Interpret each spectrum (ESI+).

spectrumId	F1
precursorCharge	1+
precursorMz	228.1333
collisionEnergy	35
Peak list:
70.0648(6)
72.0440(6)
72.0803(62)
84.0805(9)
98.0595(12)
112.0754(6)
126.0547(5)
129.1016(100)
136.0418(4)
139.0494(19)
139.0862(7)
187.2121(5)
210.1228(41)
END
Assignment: Ion C10H18N3O3+, likely [M+H]+ of C10H17N3O3; structure open. Likely class: Carboxylic acids and derivatives. RT 2.9 min.
Peak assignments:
  70.0648 = C4H8N+
  72.0440 = C3H6NO+
  72.0803 = C4H10N+
  84.0805 = C5H10N+
  98.0595 = C5H8NO+
  112.0754 = C6H10NO+
  126.0547 = C6H8NO2+
  129.1016 = C6H13N2O+ loss of C4H5NO2
  139.0494 = C6H7N2O2+ loss of C4H11NO
  139.0862 = C7H11N2O+ loss of C3H7NO2
  210.1228 = C10H16N3O2+ loss of H2O

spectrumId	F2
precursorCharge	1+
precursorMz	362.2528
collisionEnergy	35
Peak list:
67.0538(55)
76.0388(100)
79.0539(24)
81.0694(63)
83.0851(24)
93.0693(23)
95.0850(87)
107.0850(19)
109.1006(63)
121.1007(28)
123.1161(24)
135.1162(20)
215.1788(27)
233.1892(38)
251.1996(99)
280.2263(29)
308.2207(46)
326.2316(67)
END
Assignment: Ion C18H36NO6+, likely [M+H]+ of C18H35NO6; structure open. Likely class: Carboxylic acids and derivatives. RT 2.9 min.
Peak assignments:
  67.0538 = C5H7+
  76.0388 = C2H6NO2+
  79.0539 = C6H7+
  81.0694 = C6H9+
  83.0851 = C6H11+
  93.0693 = C7H9+
  95.0850 = C7H11+
  107.0850 = C8H11+
  109.1006 = C8H13+
  121.1007 = C9H13+
  123.1161 = C9H15+
  135.1162 = C10H15+
  215.1788 = C16H23+
  233.1892 = C16H25O+
  251.1996 = C16H27O2+
  280.2263 = C17H30NO2+ loss of CH6O4
  308.2207 = C18H30NO3+ loss of 3 H2O
  326.2316 = C18H32NO4+ loss of 2 H2O
Possible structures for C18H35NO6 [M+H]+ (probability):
  0.16 O=C(O)CNC(=O)CCCCCCCC(O)C(O)CCCCCCO (in silico)
  0.84 none of these

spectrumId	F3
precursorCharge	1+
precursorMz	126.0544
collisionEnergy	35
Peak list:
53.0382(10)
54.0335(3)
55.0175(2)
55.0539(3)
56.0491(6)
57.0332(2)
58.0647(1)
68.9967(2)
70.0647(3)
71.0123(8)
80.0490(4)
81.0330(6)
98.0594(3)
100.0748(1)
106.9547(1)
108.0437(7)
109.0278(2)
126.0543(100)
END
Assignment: Ion formula C6H8NO2+; adduct and structure open. Possibly formed in the source. RT 3.1 min.
Peak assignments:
  53.0382 = C4H5+ loss of C2H3NO2
  54.0335 = C3H4N+ loss of C3H4O2
  55.0175 = C3H3O+ loss of C3H5NO
  55.0539 = C4H7+ loss of C2HNO2
  56.0491 = C3H6N+ loss of C3H2O2
  57.0332 = C3H5O+ loss of C3H3NO
  68.9967 = C3HO2+ loss of C3H7N
  70.0647 = C4H8N+ loss of C2O2
  71.0123 = C3H3O2+ loss of C3H5N
  80.0490 = C5H6N+ loss of CH2O2
  81.0330 = C5H5O+ loss of CH3NO
  98.0594 = C5H8NO+ loss of CO
  108.0437 = C6H6NO+ loss of H2O
  109.0278 = C6H5O2+ loss of NH3
  126.0543 = C6H8NO2+ precursor

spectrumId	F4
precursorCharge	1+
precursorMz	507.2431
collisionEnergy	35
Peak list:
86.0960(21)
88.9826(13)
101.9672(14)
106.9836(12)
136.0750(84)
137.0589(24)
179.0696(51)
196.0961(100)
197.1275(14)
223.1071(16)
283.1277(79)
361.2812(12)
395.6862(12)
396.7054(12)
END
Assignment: Ion C24H35N4O8+, likely [M+H]+ of C24H34N4O8; structure open. Likely class: Polypeptides. RT 2.9 min.
Peak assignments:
  86.0960 = C5H12N+
  136.0750 = C8H10NO+
  137.0589 = C8H9O2+
  179.0696 = C10H11O3+
  196.0961 = C10H14NO3+
  197.1275 = C10H17N2O2+
  223.1071 = C11H15N2O3+
  283.1277 = C13H19N2O5+
Possible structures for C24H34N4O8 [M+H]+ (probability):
  0.07 COC(=O)C(Cc1ccc(O)cc1)NC(=O)C(CO)NC(=O)C(CC(C)C)NC(=O)C1CCC(=O)N1 (in silico)
  0.04 CCC(C)C(NC(=O)C1CCC(=O)N1)C(=O)NC(CO)C(=O)NC(Cc1ccc(O)cc1)C(=O)OC (in silico)
  0.89 none of these

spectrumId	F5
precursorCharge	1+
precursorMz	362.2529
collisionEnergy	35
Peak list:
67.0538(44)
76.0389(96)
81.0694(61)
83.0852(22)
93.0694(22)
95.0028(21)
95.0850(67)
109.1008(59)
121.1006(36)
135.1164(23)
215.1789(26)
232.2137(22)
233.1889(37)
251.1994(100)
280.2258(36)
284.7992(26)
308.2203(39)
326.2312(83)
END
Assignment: Ion C18H36NO6+, likely [M+H]+ of C18H35NO6; structure open. RT 3.0 min.
Peak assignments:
  67.0538 = C5H7+
  76.0389 = C2H6NO2+
  81.0694 = C6H9+
  83.0852 = C6H11+
  93.0694 = C7H9+
  95.0850 = C7H11+
  109.1008 = C8H13+
  121.1006 = C9H13+
  135.1164 = C10H15+
  215.1789 = C16H23+
  233.1889 = C16H25O+
  251.1994 = C16H27O2+
  280.2258 = C17H30NO2+ loss of CH6O4
  308.2203 = C18H30NO3+ loss of 3 H2O
  326.2312 = C18H32NO4+ loss of 2 H2O
Possible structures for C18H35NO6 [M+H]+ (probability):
  0.19 O=C(O)CNC(=O)CCCCCCCC(O)C(O)CCCCCCO (in silico)
  0.81 none of these

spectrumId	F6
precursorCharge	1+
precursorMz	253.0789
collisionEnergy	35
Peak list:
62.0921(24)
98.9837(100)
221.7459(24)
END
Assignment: Ion C9H14N2NaO5+, likely [M+Na]+ of C9H14N2O5; structure open. Likely class: Carboxylic acids and derivatives. This ion alone may not settle the call. RT 3.0 min.

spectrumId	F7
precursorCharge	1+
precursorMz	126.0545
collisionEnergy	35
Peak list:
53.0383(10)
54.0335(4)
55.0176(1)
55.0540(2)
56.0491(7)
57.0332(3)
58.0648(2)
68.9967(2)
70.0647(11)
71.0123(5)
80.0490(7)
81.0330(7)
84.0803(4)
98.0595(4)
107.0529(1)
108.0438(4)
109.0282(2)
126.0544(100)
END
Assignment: Ion formula C6H8NO2+; adduct and structure open. RT 3.0 min.
Peak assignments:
  53.0383 = C4H5+ loss of C2H3NO2
  54.0335 = C3H4N+ loss of C3H4O2
  55.0176 = C3H3O+ loss of C3H5NO
  55.0540 = C4H7+ loss of C2HNO2
  56.0491 = C3H6N+ loss of C3H2O2
  57.0332 = C3H5O+ loss of C3H3NO
  68.9967 = C3HO2+ loss of C3H7N
  70.0647 = C4H8N+ loss of C2O2
  71.0123 = C3H3O2+ loss of C3H5N
  80.0490 = C5H6N+ loss of CH2O2
  81.0330 = C5H5O+ loss of CH3NO
  98.0595 = C5H8NO+ loss of CO
  108.0438 = C6H6NO+ loss of H2O
  109.0282 = C6H5O2+ loss of NH3
  126.0544 = C6H8NO2+ precursor

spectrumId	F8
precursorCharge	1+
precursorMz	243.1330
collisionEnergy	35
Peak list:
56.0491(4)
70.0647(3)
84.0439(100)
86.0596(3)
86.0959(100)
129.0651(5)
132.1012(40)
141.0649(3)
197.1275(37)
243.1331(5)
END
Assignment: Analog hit: Pyroglutamylvaline | CC(C)C(NC(=O)C1CCC(=O)N1)C(=O)O | [M+H]+ | delta +14.0157 | +CH2. That gives C11H18N2O4 ([M+H]+). Likely change: one more CH2 (methylated form or homolog). The link is tentative. RT 3.2 min.
Peak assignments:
  56.0491 = C3H6N+
  70.0647 = C4H8N+
  84.0439 = C4H6NO+
  86.0959 = C5H12N+
  129.0651 = C5H9N2O2+
  132.1012 = C6H14NO2+
  197.1275 = C10H17N2O2+ loss of CH2O2
  243.1331 = C11H19N2O4+ precursor

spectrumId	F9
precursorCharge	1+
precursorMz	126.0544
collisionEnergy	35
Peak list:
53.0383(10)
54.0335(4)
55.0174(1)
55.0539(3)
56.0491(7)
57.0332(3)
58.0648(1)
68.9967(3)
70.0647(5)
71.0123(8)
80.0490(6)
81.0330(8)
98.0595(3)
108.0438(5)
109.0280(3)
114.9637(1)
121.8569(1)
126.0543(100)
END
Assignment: Ion formula C6H8NO2+; adduct and structure open. Possibly formed in the source. RT 2.8 min.
Peak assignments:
  53.0383 = C4H5+ loss of C2H3NO2
  54.0335 = C3H4N+ loss of C3H4O2
  55.0174 = C3H3O+ loss of C3H5NO
  55.0539 = C4H7+ loss of C2HNO2
  56.0491 = C3H6N+ loss of C3H2O2
  57.0332 = C3H5O+ loss of C3H3NO
  68.9967 = C3HO2+ loss of C3H7N
  70.0647 = C4H8N+ loss of C2O2
  71.0123 = C3H3O2+ loss of C3H5N
  80.0490 = C5H6N+ loss of CH2O2
  81.0330 = C5H5O+ loss of CH3NO
  98.0595 = C5H8NO+ loss of CO
  108.0438 = C6H6NO+ loss of H2O
  109.0280 = C6H5O2+ loss of NH3
  126.0543 = C6H8NO2+ precursor

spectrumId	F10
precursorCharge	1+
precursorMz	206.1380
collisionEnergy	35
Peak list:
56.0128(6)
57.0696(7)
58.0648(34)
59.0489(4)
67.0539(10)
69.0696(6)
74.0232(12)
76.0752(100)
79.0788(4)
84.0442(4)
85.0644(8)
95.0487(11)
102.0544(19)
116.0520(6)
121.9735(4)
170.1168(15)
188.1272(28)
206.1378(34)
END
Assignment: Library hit: Dexpanthenol; C9H19NO4; [M+H]+; CC(C)(CO)C(O)C(=O)NCCCO. Compound class: Lipids and lipid-like molecules / Fatty Acyls. RT 2.8 min.
Peak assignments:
  56.0128 = C2H2NO+
  57.0696 = C4H9+
  58.0648 = C3H8N+
  59.0489 = C3H7O+
  67.0539 = C5H7+
  69.0696 = C5H9+
  74.0232 = C2H4NO2+
  76.0752 = C3H10NO+
  84.0442 = C4H6NO+
  85.0644 = C5H9O+
  95.0487 = C6H7O+
  102.0544 = C4H8NO2+ (piece *C(=O)NCCCO)
  170.1168 = C9H16NO2+ loss of 2 H2O
  188.1272 = C9H18NO3+ loss of H2O
  206.1378 = C9H20NO4+ precursor

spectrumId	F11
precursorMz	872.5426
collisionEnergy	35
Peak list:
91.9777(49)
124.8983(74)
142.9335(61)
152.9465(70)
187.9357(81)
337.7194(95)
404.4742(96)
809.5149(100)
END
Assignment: No confident match or formula. RT 2.9 min.

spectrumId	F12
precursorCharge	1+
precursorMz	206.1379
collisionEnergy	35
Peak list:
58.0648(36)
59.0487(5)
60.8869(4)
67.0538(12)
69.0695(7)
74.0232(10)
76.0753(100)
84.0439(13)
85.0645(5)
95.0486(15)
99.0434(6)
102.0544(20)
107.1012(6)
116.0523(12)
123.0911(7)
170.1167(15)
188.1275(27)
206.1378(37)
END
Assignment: Putatively Dexpanthenol (C9H19NO4, [M+H]+): CC(C)(CO)C(O)C(=O)NCCCO. Class: Fatty Acyls. RT 2.9 min.
Peak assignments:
  58.0648 = C3H8N+
  59.0487 = C3H7O+
  67.0538 = C5H7+
  69.0695 = C5H9+
  74.0232 = C2H4NO2+
  76.0753 = C3H10NO+
  84.0439 = C4H6NO+
  85.0645 = C5H9O+
  95.0486 = C6H7O+
  102.0544 = C4H8NO2+ (piece *C(=O)NCCCO)
  170.1167 = C9H16NO2+ loss of 2 H2O
  188.1275 = C9H18NO3+ loss of H2O
  206.1378 = C9H20NO4+ precursor

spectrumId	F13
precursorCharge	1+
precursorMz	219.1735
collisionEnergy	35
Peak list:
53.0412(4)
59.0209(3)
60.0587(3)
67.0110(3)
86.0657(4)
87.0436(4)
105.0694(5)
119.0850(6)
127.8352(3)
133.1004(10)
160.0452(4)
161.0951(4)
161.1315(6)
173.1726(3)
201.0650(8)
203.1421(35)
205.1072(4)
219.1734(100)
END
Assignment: Ion formula C15H23O+; adduct and structure open. RT 2.9 min.
Peak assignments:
  105.0694 = C8H9+
  119.0850 = C9H11+
  133.1004 = C10H13+ loss of C5H10O
  161.0951 = C11H13O+ loss of C4H10
  161.1315 = C12H17+ loss of C3H6O
  203.1421 = C14H19O+ loss of CH4
  219.1734 = C15H23O+ precursor

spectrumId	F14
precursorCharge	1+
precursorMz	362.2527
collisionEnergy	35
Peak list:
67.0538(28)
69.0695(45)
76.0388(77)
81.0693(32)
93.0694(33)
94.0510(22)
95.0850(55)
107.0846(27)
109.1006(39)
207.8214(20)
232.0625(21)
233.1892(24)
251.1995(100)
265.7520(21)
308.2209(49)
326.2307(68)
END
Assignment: Ion C18H36NO6+, likely [M+H]+ of C18H35NO6; structure open. RT 2.9 min.
Peak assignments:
  67.0538 = C5H7+
  69.0695 = C5H9+
  76.0388 = C2H6NO2+
  81.0693 = C6H9+
  93.0694 = C7H9+
  95.0850 = C7H11+
  107.0846 = C8H11+
  109.1006 = C8H13+
  233.1892 = C16H25O+
  251.1995 = C16H27O2+
  308.2209 = C18H30NO3+ loss of 3 H2O
  326.2307 = C18H32NO4+ loss of 2 H2O
Possible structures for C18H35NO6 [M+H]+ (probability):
  0.19 O=C(O)CNC(=O)CCCCCCCC(O)C(O)CCCCCCO (in silico)
  0.81 none of these

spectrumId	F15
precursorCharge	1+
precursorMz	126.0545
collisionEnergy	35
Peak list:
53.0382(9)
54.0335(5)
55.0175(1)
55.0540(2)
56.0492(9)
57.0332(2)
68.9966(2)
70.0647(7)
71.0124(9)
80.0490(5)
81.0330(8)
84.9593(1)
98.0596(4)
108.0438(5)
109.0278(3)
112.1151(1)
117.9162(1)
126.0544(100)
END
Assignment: Ion formula C6H8NO2+; adduct and structure open. Possibly formed in the source. RT 2.8 min.
Peak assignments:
  53.0382 = C4H5+ loss of C2H3NO2
  54.0335 = C3H4N+ loss of C3H4O2
  55.0175 = C3H3O+ loss of C3H5NO
  55.0540 = C4H7+ loss of C2HNO2
  56.0492 = C3H6N+ loss of C3H2O2
  57.0332 = C3H5O+ loss of C3H3NO
  68.9966 = C3HO2+ loss of C3H7N
  70.0647 = C4H8N+ loss of C2O2
  71.0124 = C3H3O2+ loss of C3H5N
  80.0490 = C5H6N+ loss of CH2O2
  81.0330 = C5H5O+ loss of CH3NO
  98.0596 = C5H8NO+ loss of CO
  108.0438 = C6H6NO+ loss of H2O
  109.0278 = C6H5O2+ loss of NH3
  126.0544 = C6H8NO2+ precursor

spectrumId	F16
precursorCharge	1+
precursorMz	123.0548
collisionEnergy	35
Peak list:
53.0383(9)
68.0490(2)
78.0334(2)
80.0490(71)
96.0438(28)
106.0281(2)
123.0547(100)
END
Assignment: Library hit: Nicotinamide; C6H6N2O; [M+H]+; NC(=O)c1cccnc1. Isomers are not excluded. Class: Pyridines and derivatives. RT 2.8 min.
Peak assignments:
  53.0383 = C4H5+ loss of C2H2N2O
  68.0490 = C4H6N+ loss of C2HNO
  78.0334 = C5H4N+ loss of CH3NO
  80.0490 = C5H6N+ loss of HNCO
  96.0438 = C5H6NO+ loss of HCN
  106.0281 = C6H4NO+ loss of NH3
  123.0547 = C6H7N2O+ precursor

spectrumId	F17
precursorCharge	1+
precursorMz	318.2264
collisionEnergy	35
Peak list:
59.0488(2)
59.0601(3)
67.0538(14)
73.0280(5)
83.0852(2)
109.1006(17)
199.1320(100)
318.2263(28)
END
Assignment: Precursor ion composition C16H32NO5+; no structure assigned. RT 3.0 min.
Peak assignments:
  67.0538 = C5H7+
  73.0280 = C3H5O2+
  109.1006 = C8H13+
  199.1320 = C11H19O3+
  318.2263 = C16H32NO5+ precursor

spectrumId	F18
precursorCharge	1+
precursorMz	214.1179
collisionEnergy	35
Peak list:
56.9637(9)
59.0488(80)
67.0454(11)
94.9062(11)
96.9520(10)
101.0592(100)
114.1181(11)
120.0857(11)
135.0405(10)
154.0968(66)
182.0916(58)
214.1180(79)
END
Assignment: Ion C9H16N3O3+, likely [M+H]+ of C9H15N3O3; structure open. RT 3.0 min.
Peak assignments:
  59.0488 = C3H7O+
  101.0592 = C5H9O2+
  154.0968 = C7H12N3O+ loss of C2H4O2
  182.0916 = C8H12N3O2+ loss of CH4O
  214.1180 = C9H16N3O3+ precursor

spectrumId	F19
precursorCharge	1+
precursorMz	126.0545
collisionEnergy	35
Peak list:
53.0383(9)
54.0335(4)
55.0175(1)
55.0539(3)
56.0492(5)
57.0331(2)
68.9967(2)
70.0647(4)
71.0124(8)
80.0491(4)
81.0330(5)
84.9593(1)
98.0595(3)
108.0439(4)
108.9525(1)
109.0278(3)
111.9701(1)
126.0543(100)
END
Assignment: Ion formula C6H8NO2+; adduct and structure open. RT 2.9 min.
Peak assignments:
  53.0383 = C4H5+ loss of C2H3NO2
  54.0335 = C3H4N+ loss of C3H4O2
  55.0175 = C3H3O+ loss of C3H5NO
  55.0539 = C4H7+ loss of C2HNO2
  56.0492 = C3H6N+ loss of C3H2O2
  57.0331 = C3H5O+ loss of C3H3NO
  68.9967 = C3HO2+ loss of C3H7N
  70.0647 = C4H8N+ loss of C2O2
  71.0124 = C3H3O2+ loss of C3H5N
  80.0491 = C5H6N+ loss of CH2O2
  81.0330 = C5H5O+ loss of CH3NO
  98.0595 = C5H8NO+ loss of CO
  108.0439 = C6H6NO+ loss of H2O
  109.0278 = C6H5O2+ loss of NH3
  126.0543 = C6H8NO2+ precursor

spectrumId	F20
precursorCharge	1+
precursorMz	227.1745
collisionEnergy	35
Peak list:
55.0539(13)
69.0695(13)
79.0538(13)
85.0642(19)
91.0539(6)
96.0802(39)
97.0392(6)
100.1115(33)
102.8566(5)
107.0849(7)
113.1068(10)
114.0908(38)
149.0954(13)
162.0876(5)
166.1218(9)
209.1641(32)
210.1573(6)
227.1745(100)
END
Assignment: Ion formula C12H23N2O2+; adduct and structure open. RT 2.8 min.
Peak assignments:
  55.0539 = C4H7+
  69.0695 = C5H9+
  79.0538 = C6H7+
  85.0642 = C5H9O+
  91.0539 = C7H7+
  96.0802 = C6H10N+
  97.0392 = C4H5N2O+
  100.1115 = C6H14N+
  107.0849 = C8H11+
  113.1068 = C6H13N2+
  114.0908 = C6H12NO+
  149.0954 = C10H13O+ loss of C2H10N2O
  166.1218 = C10H16NO+ loss of C2H7NO
  209.1641 = C12H21N2O+ loss of H2O
  227.1745 = C12H23N2O2+ precursor

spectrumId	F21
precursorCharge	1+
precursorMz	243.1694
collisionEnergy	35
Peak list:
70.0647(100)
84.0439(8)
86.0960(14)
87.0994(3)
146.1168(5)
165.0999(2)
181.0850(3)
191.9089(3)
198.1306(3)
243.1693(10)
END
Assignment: Ion C12H23N2O3+, likely [M+H]+ of C12H22N2O3; structure open. Likely class: Carboxylic acids and derivatives. RT 3.0 min.
Peak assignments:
  70.0647 = C4H8N+
  84.0439 = C4H6NO+
  86.0960 = C5H12N+
  146.1168 = C7H16NO2+ loss of C5H7NO
  243.1693 = C12H23N2O3+ precursor

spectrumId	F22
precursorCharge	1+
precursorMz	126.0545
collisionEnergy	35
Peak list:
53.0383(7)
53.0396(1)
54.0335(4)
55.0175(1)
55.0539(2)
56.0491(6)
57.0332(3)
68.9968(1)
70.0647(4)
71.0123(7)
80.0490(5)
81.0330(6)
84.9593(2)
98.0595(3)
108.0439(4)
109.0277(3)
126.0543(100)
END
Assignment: Ion C6H8NO2+, likely [M+H]+ of C6H7NO2; structure open. RT 2.9 min.
Peak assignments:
  53.0383 = C4H5+ loss of C2H3NO2
  54.0335 = C3H4N+ loss of C3H4O2
  55.0175 = C3H3O+ loss of C3H5NO
  55.0539 = C4H7+ loss of C2HNO2
  56.0491 = C3H6N+ loss of C3H2O2
  57.0332 = C3H5O+ loss of C3H3NO
  68.9968 = C3HO2+ loss of C3H7N
  70.0647 = C4H8N+ loss of C2O2
  71.0123 = C3H3O2+ loss of C3H5N
  80.0490 = C5H6N+ loss of CH2O2
  81.0330 = C5H5O+ loss of CH3NO
  98.0595 = C5H8NO+ loss of CO
  108.0439 = C6H6NO+ loss of H2O
  109.0277 = C6H5O2+ loss of NH3
  126.0543 = C6H8NO2+ precursor
Possible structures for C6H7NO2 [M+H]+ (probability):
  0.06 2-methyl-4H-1,4-oxazepin-5-one, CC1=CNC(=O)C=CO1
  0.04 Cc1occc(=O)c1N (in silico)
  0.03 Cc1c(N)occc1=O (in silico)
  0.87 none of these

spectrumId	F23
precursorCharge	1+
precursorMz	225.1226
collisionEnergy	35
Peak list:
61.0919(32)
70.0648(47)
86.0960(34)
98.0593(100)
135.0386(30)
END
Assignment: Ion formula C11H17N2O3+; adduct and structure open. RT 2.8 min.
Peak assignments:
  70.0648 = C4H8N+
  86.0960 = C5H12N+
  98.0593 = C5H8NO+

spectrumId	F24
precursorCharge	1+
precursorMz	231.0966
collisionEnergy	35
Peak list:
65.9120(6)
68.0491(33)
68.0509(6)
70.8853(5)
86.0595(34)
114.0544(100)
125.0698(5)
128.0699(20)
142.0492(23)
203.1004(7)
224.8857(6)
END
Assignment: Ion C9H15N2O5+, likely [M+H]+ of C9H14N2O5; structure open. Likely class: Carboxylic acids and derivatives. RT 3.0 min.
Peak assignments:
  68.0491 = C4H6N+
  86.0595 = C4H8NO+
  114.0544 = C5H8NO2+
  125.0698 = C6H9N2O+
  128.0699 = C6H10NO2+
  142.0492 = C6H8NO3+ loss of C3H7NO2
Possible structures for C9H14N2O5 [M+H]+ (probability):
  0.15 COC(=O)CNC(=O)C1CC(O)CN1C=O (in silico)
  0.03 CC(NC(=O)C1CC(O)CN1C=O)C(=O)O (in silico)
  0.82 none of these

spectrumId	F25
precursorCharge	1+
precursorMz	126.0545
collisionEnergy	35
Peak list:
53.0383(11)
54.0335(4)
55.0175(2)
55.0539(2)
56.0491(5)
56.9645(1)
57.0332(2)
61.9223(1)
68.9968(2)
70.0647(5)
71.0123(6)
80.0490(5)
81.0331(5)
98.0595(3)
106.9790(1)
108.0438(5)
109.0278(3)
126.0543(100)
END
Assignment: Ion formula C6H8NO2+; adduct and structure open. RT 3.1 min.
Peak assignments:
  53.0383 = C4H5+ loss of C2H3NO2
  54.0335 = C3H4N+ loss of C3H4O2
  55.0175 = C3H3O+ loss of C3H5NO
  55.0539 = C4H7+ loss of C2HNO2
  56.0491 = C3H6N+ loss of C3H2O2
  57.0332 = C3H5O+ loss of C3H3NO
  68.9968 = C3HO2+ loss of C3H7N
  70.0647 = C4H8N+ loss of C2O2
  71.0123 = C3H3O2+ loss of C3H5N
  80.0490 = C5H6N+ loss of CH2O2
  81.0331 = C5H5O+ loss of CH3NO
  98.0595 = C5H8NO+ loss of CO
  108.0438 = C6H6NO+ loss of H2O
  109.0278 = C6H5O2+ loss of NH3
  126.0543 = C6H8NO2+ precursor

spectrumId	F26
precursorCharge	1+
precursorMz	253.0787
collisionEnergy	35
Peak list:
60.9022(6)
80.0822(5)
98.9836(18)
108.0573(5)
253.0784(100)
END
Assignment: Ion C9H14N2NaO5+, likely [M+Na]+ of C9H14N2O5; structure open. Likely class: Carboxylic acids and derivatives. This ion alone may not settle the call. RT 2.9 min.
Peak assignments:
  108.0573 = C7H8O+•
  253.0784 = C9H14N2NaO5+ precursor

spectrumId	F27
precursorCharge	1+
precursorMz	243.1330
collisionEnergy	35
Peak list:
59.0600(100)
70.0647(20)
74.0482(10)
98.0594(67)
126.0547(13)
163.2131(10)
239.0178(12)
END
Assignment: Ion C11H19N2O4+, likely [M+H]+ of C11H18N2O4; structure open. Likely class: Carboxylic acids and derivatives. RT 2.7 min.
Peak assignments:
  59.0600 = C2H7N2+
  70.0647 = C4H8N+
  98.0594 = C5H8NO+
  126.0547 = C6H8NO2+
Possible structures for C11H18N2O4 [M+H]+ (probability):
  0.08 CC(C)C(NC(=O)C1CCCN1C=O)C(=O)O (in silico)
  0.05 CC(C)C(NC(=O)CN1CCCC1=O)C(=O)O
  0.87 none of these

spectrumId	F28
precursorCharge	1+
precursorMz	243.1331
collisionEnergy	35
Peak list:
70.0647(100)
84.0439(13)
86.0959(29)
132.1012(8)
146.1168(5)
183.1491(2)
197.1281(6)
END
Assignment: Ion C11H19N2O4+, likely [M+H]+ of C11H18N2O4; structure open. Likely class: Carboxylic acids and derivatives. RT 3.1 min.
Peak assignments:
  70.0647 = C4H8N+
  84.0439 = C4H6NO+
  86.0959 = C5H12N+
  132.1012 = C6H14NO2+
  146.1168 = C7H16NO2+ loss of C4H3NO2
  197.1281 = C10H17N2O2+ loss of CH2O2

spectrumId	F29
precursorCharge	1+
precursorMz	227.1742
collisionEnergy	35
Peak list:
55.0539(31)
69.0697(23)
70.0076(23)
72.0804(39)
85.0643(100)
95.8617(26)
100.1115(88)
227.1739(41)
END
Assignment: Ion formula C12H23N2O2+; adduct and structure open. Likely class: Carboxylic acids and derivatives. RT 2.9 min.
Peak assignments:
  55.0539 = C4H7+
  69.0697 = C5H9+
  72.0804 = C4H10N+
  85.0643 = C5H9O+
  100.1115 = C6H14N+
  227.1739 = C12H23N2O2+ precursor

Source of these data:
Organism or sample type: Homo sapiens
Instrument: Obitrap ID-X Tribrid
Study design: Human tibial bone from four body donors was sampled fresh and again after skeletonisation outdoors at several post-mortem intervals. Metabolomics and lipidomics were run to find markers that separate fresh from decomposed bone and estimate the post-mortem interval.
Method: HILIC, positive ESI, metabolomics
Decomposition stage: Fresh
Time: 2-10 days (fresh, pre-placement)
Material: tibial bone
Clinical group: deceased body donor
Study: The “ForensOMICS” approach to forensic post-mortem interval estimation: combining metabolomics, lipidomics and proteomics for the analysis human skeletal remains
